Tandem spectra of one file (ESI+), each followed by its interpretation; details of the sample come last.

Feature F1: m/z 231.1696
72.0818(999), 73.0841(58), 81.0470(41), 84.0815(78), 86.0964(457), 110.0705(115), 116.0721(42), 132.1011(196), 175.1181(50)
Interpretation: Main product ions: 132.1011 C6H14NO2+, 86.0964 C5H12N+. ValylIsoleucine, C11H22N2O3, [M+H]+, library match (level 2). SMILES CCC(C)C(NC(=O)C(N)C(C)C)C(=O)O A positional isomer or stereoisomer could give the same spectrum. (Carboxylic acids and derivatives). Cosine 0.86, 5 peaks. RT = 0.9 min

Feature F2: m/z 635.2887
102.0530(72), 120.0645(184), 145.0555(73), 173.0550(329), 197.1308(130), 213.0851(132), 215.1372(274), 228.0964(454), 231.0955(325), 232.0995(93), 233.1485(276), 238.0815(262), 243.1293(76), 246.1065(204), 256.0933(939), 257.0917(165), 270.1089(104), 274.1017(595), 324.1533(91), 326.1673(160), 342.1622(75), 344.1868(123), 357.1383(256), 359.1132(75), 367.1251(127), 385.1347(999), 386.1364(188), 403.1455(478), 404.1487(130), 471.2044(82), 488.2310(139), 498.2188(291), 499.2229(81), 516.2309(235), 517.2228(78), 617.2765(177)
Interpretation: Ion C25H43N6O13+, likely [M+H]+ of C25H42N6O13; structure open. Likely class: Polypeptides. Estimated probability 0.95. RT = 1.5 min

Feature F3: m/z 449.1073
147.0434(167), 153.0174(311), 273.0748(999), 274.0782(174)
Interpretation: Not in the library, but it fragments like apigenin-7-O-glucuronide (O=C(O)C1OC(Oc2cc(O)c3c(=O)cc(-c4ccc(O)cc4)oc3c2)C(O)C(O)C1O) offset by +2.0157 = +H2. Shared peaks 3, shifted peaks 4. So [M+H]+ of C21H20O11. The link is tentative. RT = 3.5 min

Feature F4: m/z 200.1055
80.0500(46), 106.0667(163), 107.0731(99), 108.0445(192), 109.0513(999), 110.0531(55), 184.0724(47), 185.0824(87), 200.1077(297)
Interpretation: Fragments: 108.0445 C6H6NO+, 80.0500 C5H6N+. Ion C13H14NO+, likely [M+H]+ of C13H13NO; structure open. Likely class: Benzene and substituted derivatives. Estimated probability 1.00. RT = 5.1 min

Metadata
Species: Mus musculus
Instrument: impact
Preparation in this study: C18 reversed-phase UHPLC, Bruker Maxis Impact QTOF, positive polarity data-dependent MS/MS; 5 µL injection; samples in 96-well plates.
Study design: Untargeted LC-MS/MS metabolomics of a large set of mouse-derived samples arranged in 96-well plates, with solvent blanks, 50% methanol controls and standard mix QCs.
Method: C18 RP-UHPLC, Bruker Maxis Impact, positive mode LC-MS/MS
Keywords: GNPS, Metabolomics, mus musculus
Accession: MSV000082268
